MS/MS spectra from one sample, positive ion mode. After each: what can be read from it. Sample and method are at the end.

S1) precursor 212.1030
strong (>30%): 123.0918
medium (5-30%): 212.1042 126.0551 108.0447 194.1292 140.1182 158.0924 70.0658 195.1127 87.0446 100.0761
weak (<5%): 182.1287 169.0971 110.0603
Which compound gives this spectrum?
Ion formula C9H14N3O3+; adduct and structure open. RT 1.7 min.
Peaks: 70.0658 = C4H8N+ (loss of C5H6N2O3); 87.0446 = C4H7O2+ (loss of C5H7N3O); 100.0761 = C5H10NO+ (loss of C4H4N2O2); 108.0447 = C6H6NO+ (loss of C3H8N2O2); 123.0918 = C7H11N2+ (loss of C2H3NO3); 126.0551 = C6H8NO2+ (loss of C3H6N2O); 140.1182 = C7H14N3+ (loss of C2O3); 158.0924 = C6H12N3O2+ (loss of C3H2O); 212.1042 = C9H14N3O3+ precursor

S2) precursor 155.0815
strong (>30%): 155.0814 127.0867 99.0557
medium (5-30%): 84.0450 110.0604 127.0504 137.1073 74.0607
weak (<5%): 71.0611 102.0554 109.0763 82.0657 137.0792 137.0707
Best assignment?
Ion formula C7H11N2O2+; adduct and structure open. RT 1.9 min.
Peaks: 71.0611 = C3H7N2+ (loss of C4H4O2); 74.0607 = C3H8NO+ (loss of C4H3NO); 82.0657 = C5H8N+ (loss of C2H3NO2); 84.0450 = C4H6NO+ (loss of C3H5NO); 99.0557 = C4H7N2O+ (loss of C3H4O); 102.0554 = C4H8NO2+ (loss of C3H3N); 109.0763 = C6H9N2+ (loss of CH2O2); 110.0604 = C6H8NO+ (loss of CH3NO); 127.0504 = C5H7N2O2+ (loss of C2H4); 127.0867 = C6H11N2O+ (loss of CO); 155.0814 = C7H11N2O2+ precursor

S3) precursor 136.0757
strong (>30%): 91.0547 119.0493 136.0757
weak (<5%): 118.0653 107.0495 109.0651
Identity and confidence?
Ion formula C8H10NO+; adduct and structure open. RT 2.0 min.
Peaks: 91.0547 = C7H7+ (loss of CH3NO); 118.0653 = C8H8N+ (loss of H2O); 119.0493 = C8H7O+ (loss of NH3); 136.0757 = C8H10NO+ precursor

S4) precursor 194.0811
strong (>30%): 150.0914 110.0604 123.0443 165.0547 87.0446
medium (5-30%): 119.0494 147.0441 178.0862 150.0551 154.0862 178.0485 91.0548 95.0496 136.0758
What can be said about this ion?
Ion formula C10H12NO3+; adduct and structure open. RT 2.3 min.
Peaks: 87.0446 = C4H7O2+ (loss of C6H5NO); 91.0548 = C7H7+ (loss of C3H5NO3); 95.0496 = C6H7O+ (loss of C4H5NO2); 110.0604 = C6H8NO+ (loss of C4H4O2); 119.0494 = C8H7O+ (loss of C2H5NO2); 123.0443 = C7H7O2+ (loss of C3H5NO); 136.0758 = C8H10NO+ (loss of C2H2O2); 147.0441 = C9H7O2+ (loss of CH5NO); 150.0551 = C8H8NO2+ (loss of C2H4O); 150.0914 = C9H12NO+ (loss of CO2); 165.0547 = C9H9O3+ (loss of CH3N)

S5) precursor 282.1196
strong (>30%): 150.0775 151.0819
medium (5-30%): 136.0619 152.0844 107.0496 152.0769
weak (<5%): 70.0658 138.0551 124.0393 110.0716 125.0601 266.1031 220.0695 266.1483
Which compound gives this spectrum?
Ion formula C11H16N5O4+; adduct and structure open. Class: Purine nucleosides. RT 1.7 min.
Peaks: 70.0658 = C4H8N+; 107.0496 = C7H7O+ (loss of C4H9N5O3); 136.0619 = C5H6N5+ (loss of C6H10O4); 150.0775 = C6H8N5+ (loss of C5H8O4)

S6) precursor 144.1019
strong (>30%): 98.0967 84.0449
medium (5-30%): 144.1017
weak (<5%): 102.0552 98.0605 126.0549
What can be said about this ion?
Ion formula C7H14NO2+; adduct and structure open. RT 1.8 min.
Peaks: 84.0449 = C4H6NO+ (loss of C3H8O); 98.0967 = C6H12N+ (loss of CH2O2); 102.0552 = C4H8NO2+ (loss of C3H6); 144.1017 = C7H14NO2+ precursor

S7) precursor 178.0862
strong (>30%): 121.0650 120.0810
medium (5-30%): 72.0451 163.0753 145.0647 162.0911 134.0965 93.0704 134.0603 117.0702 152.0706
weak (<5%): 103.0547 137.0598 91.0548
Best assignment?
Ion formula C10H12NO2+; adduct and structure open. May be an in-source fragment. RT 1.9 min.
Peaks: 72.0451 = C3H6NO+ (loss of C7H6O); 91.0548 = C7H7+ (loss of C3H5NO2); 93.0704 = C7H9+ (loss of C3H3NO2); 103.0547 = C8H7+ (loss of C2H5NO2); 117.0702 = C9H9+ (loss of CH3NO2); 120.0810 = C8H10N+ (loss of C2H2O2); 121.0650 = C8H9O+ (loss of C2H3NO); 134.0603 = C8H8NO+ (loss of C2H4O); 134.0965 = C9H12N+ (loss of CO2); 137.0598 = C8H9O2+ (loss of C2H3N); 152.0706 = C8H10NO2+ (loss of C2H2)

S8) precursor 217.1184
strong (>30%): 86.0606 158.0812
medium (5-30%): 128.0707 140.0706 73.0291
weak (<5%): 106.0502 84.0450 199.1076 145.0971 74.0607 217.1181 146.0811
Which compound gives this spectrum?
C9H17N2O4+; most likely C9H16N2O4 as [M+H]+. No structure assigned. Class: Carboxylic acids and derivatives. RT 2.1 min.
Peaks: 73.0291 = C3H5O2+ (loss of C6H12N2O2); 86.0606 = C4H8NO+ (loss of C5H9NO3); 106.0502 = C3H8NO3+ (loss of C6H9NO); 128.0707 = C6H10NO2+ (loss of C3H7NO2); 140.0706 = C7H10NO2+ (loss of C2H7NO2); 158.0812 = C7H12NO3+ (loss of C2H5NO); 217.1181 = C9H17N2O4+ precursor

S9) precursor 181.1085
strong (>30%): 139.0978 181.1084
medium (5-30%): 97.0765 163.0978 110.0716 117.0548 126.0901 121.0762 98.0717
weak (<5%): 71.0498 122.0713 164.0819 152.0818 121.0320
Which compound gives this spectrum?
Ion formula C8H13N4O+; adduct and structure open. RT 2.2 min.
Peaks: 71.0498 = C4H7O+ (loss of C4H6N4); 97.0765 = C5H9N2+ (loss of C3H4N2O); 98.0717 = C4H8N3+ (loss of C4H5NO); 110.0716 = C5H8N3+ (loss of C3H5NO); 121.0762 = C7H9N2+ (loss of CH4N2O); 139.0978 = C6H11N4+ (loss of C2H2O); 163.0978 = C8H11N4+ (loss of H2O); 181.1084 = C8H13N4O+ precursor

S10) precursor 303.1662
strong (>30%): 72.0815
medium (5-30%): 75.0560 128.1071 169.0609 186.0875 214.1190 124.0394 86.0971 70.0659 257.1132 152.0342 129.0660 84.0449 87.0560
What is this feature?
C12H23N4O5+; most likely C12H22N4O5 as [M+H]+. No structure assigned. RT 1.8 min.
Peaks: 70.0659 = C4H8N+; 72.0815 = C4H10N+; 75.0560 = C2H7N2O+; 84.0449 = C4H6NO+; 86.0971 = C5H12N+; 87.0560 = C3H7N2O+; 124.0394 = C6H6NO2+ (loss of C6H17N3O3); 128.1071 = C7H14NO+ (loss of C5H9N3O4); 129.0660 = C5H9N2O2+ (loss of C7H14N2O3); 152.0342 = C7H6NO3+ (loss of C5H17N3O2); 169.0609 = C7H9N2O3+ (loss of C5H14N2O2); 186.0875 = C7H12N3O3+ (loss of C5H11NO2); 214.1190 = C9H16N3O3+ (loss of C3H7NO2); 257.1132 = C11H17N2O5+ (loss of CH6N2)
Possible structures for C12H22N4O5 [M+H]+ (probability): Val-Asn-Ala, CC(NC(=O)C(CC(N)=O)NC(=O)C(N)C(C)C)C(=O)O 0.10; not listed 0.90

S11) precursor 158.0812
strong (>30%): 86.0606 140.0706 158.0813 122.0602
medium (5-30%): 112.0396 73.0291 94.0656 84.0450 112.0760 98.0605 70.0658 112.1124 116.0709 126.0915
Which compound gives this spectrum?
Ion formula C7H12NO3+; adduct and structure open. RT 2.0 min.
Peaks: 70.0658 = C4H8N+ (loss of C3H4O3); 73.0291 = C3H5O2+ (loss of C4H7NO); 84.0450 = C4H6NO+ (loss of C3H6O2); 86.0606 = C4H8NO+ (loss of C3H4O2); 94.0656 = C6H8N+ (loss of CH2O2 + H2O); 98.0605 = C5H8NO+ (loss of C2H4O2); 112.0396 = C5H6NO2+ (loss of C2H6O); 112.0760 = C6H10NO+ (loss of CH2O2); 116.0709 = C5H10NO2+ (loss of C2H2O); 122.0602 = C7H8NO+ (loss of 2 H2O); 140.0706 = C7H10NO2+ (loss of H2O); 158.0813 = C7H12NO3+ precursor

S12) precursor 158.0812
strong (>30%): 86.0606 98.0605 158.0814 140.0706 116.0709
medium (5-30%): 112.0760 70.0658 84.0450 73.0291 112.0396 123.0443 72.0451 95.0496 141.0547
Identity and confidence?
Ion formula C7H12NO3+; adduct and structure open. RT 2.4 min.
Peaks: 70.0658 = C4H8N+ (loss of C3H4O3); 72.0451 = C3H6NO+ (loss of C4H6O2); 73.0291 = C3H5O2+ (loss of C4H7NO); 84.0450 = C4H6NO+ (loss of C3H6O2); 86.0606 = C4H8NO+ (loss of C3H4O2); 95.0496 = C6H7O+ (loss of CH5NO2); 98.0605 = C5H8NO+ (loss of C2H4O2); 112.0396 = C5H6NO2+ (loss of C2H6O); 112.0760 = C6H10NO+ (loss of CH2O2); 116.0709 = C5H10NO2+ (loss of C2H2O); 123.0443 = C7H7O2+ (loss of H2O + NH3); 140.0706 = C7H10NO2+ (loss of H2O); 141.0547 = C7H9O3+ (loss of NH3); 158.0814 = C7H12NO3+ precursor

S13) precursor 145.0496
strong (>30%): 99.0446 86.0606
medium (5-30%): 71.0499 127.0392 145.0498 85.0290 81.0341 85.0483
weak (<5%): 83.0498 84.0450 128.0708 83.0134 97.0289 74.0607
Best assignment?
Ion formula C6H9O4+; adduct and structure open. RT 2.2 min.
Peaks: 71.0499 = C4H7O+ (loss of C2H2O3); 81.0341 = C5H5O+ (loss of CH2O2 + H2O); 83.0498 = C5H7O+ (loss of CH2O3); 85.0290 = C4H5O2+ (loss of C2H4O2); 99.0446 = C5H7O2+ (loss of CH2O2); 127.0392 = C6H7O3+ (loss of H2O); 145.0498 = C6H9O4+ precursor

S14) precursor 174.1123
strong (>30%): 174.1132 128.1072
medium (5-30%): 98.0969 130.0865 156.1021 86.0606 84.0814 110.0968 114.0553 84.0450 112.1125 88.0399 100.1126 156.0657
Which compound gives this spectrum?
Ion formula C8H16NO3+; adduct and structure open. RT 2.1 min.
Peaks: 84.0450 = C4H6NO+ (loss of C4H10O2); 84.0814 = C5H10N+ (loss of C3H6O3); 86.0606 = C4H8NO+ (loss of C4H8O2); 88.0399 = C3H6NO2+ (loss of C5H10O); 98.0969 = C6H12N+ (loss of C2H4O3); 100.1126 = C6H14N+ (loss of C2H2O3); 110.0968 = C7H12N+ (loss of CH2O2 + H2O); 112.1125 = C7H14N+ (loss of CH2O3); 114.0553 = C5H8NO2+ (loss of C3H8O); 128.1072 = C7H14NO+ (loss of CH2O2); 130.0865 = C6H12NO2+ (loss of C2H4O); 156.1021 = C8H14NO2+ (loss of H2O); 174.1132 = C8H16NO3+ precursor

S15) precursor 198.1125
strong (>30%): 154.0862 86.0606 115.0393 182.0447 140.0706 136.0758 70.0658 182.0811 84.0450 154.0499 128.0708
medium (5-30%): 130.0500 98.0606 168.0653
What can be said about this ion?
Ion formula C10H16NO3+; adduct and structure open. RT 2.3 min.
Peaks: 70.0658 = C4H8N+ (loss of C6H8O3); 84.0450 = C4H6NO+ (loss of C6H10O2); 86.0606 = C4H8NO+ (loss of C6H8O2); 98.0606 = C5H8NO+ (loss of C5H8O2); 115.0393 = C5H7O3+ (loss of C5H9N); 128.0708 = C6H10NO2+ (loss of C4H6O); 130.0500 = C5H8NO3+ (loss of C5H8); 136.0758 = C8H10NO+ (loss of C2H6O2); 140.0706 = C7H10NO2+ (loss of C3H6O); 154.0499 = C7H8NO3+ (loss of C3H8); 154.0862 = C8H12NO2+ (loss of C2H4O); 168.0653 = C8H10NO3+ (loss of C2H6); 182.0811 = C9H12NO3+ (loss of CH4)

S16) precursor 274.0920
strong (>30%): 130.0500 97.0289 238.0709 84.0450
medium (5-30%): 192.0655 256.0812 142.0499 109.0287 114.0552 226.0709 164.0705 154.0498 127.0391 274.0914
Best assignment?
Ion formula C11H16NO7+; adduct and structure open. Class: Carboxylic acids and derivatives. RT 2.4 min.
Peaks: 84.0450 = C4H6NO+ (loss of C7H10O6); 97.0289 = C5H5O2+ (loss of C6H11NO5); 109.0287 = C6H5O2+ (loss of C5H11NO5); 114.0552 = C5H8NO2+ (loss of C6H8O5); 127.0391 = C6H7O3+ (loss of C5H9NO4); 130.0500 = C5H8NO3+ (loss of C6H8O4); 142.0499 = C6H8NO3+ (loss of C5H8O4); 154.0498 = C7H8NO3+ (loss of C4H8O4); 164.0705 = C9H10NO2+ (loss of C2H6O5); 192.0655 = C10H10NO3+ (loss of CH6O4); 226.0709 = C10H12NO5+ (loss of CH4O2); 238.0709 = C11H12NO5+ (loss of 2 H2O); 256.0812 = C11H14NO6+ (loss of H2O); 274.0914 = C11H16NO7+ precursor
Possible structures for C11H17NO8 [M+H-H2O]+ (probability): N-Fructosyl pyroglutamate, O=C(O)C1CCC(=O)N1CC1(O)OC(CO)C(O)C1O 0.12; O=C(O)C1CCC(=O)N1CC1(O)OCC(O)C(O)C1O 0.07; O=C(CN1C(=O)CCC1C(=O)O)C(O)C(O)C(O)CO 0.04; not listed 0.77

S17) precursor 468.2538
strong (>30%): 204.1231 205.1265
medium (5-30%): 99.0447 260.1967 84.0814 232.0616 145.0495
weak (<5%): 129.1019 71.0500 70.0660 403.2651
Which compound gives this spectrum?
Unassigned. RT 1.6 min.

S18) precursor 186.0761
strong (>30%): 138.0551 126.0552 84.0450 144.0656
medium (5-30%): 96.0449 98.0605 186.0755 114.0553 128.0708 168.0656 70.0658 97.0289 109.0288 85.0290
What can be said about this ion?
Ion formula C8H12NO4+; adduct and structure open. Class: Organooxygen compounds. RT 1.9 min.
Peaks: 70.0658 = C4H8N+ (loss of C4H4O4); 84.0450 = C4H6NO+ (loss of C4H6O3); 85.0290 = C4H5O2+ (loss of C4H7NO2); 96.0449 = C5H6NO+ (loss of C3H6O3); 97.0289 = C5H5O2+ (loss of C3H7NO2); 98.0605 = C5H8NO+ (loss of C3H4O3); 109.0288 = C6H5O2+ (loss of C2H7NO2); 114.0553 = C5H8NO2+ (loss of C3H4O2); 126.0552 = C6H8NO2+ (loss of C2H4O2); 128.0708 = C6H10NO2+ (loss of C2H2O2); 138.0551 = C7H8NO2+ (loss of CH4O2); 144.0656 = C6H10NO3+ (loss of C2H2O); 168.0656 = C8H10NO3+ (loss of H2O); 186.0755 = C8H12NO4+ precursor
Possible structures (probability): N-acetylglucosamine, CC(=O)NC1C(O)OC(CO)C(O)C1O as [M+H-2H2O]+ 0.30; N-Acetyl-D-Mannosamine, CC(=O)NC(C=O)C(O)C(O)C(O)CO as [M+H-2H2O]+ 0.13; CC(=O)NC1C2OCC(O2)C(O)C1O as [M+H-H2O]+ 0.09; 2-Acetamidoglucal, CC(=O)NC1=COC(CO)C(O)C1O as [M+H-H2O]+ 0.08; CC(=O)NC1=CC(O)C(CO)OC1O as [M+H-H2O]+ 0.06; not listed 0.34

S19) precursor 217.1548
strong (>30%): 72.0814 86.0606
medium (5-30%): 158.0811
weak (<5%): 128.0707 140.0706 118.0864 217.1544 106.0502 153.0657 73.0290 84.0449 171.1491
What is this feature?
C10H21N2O3+; most likely C10H20N2O3 as [M+H]+. No structure assigned. Class: Carboxylic acids and derivatives. RT 2.4 min.
Peaks: 72.0814 = C4H10N+ (loss of C6H11NO3); 86.0606 = C4H8NO+ (loss of C6H13NO2); 128.0707 = C6H10NO2+ (loss of C4H11NO); 158.0811 = C7H12NO3+ (loss of C3H9N); 217.1544 = C10H21N2O3+ precursor

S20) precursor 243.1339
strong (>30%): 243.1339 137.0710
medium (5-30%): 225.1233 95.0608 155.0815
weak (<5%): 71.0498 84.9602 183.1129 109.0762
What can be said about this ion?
Ion formula C11H19N2O4+; adduct and structure open. RT 1.7 min.
Peaks: 71.0498 = C4H7O+ (loss of C7H12N2O3); 95.0608 = C5H7N2+ (loss of C6H12O4); 137.0710 = C7H9N2O+ (loss of C4H10O3); 155.0815 = C7H11N2O2+ (loss of C4H8O2); 225.1233 = C11H17N2O3+ (loss of H2O); 243.1339 = C11H19N2O4+ precursor

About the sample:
Source given for the study: Streptomyces
MS platform: Q Exactive
This injection: extract: methanol; genotype: wild type
Study: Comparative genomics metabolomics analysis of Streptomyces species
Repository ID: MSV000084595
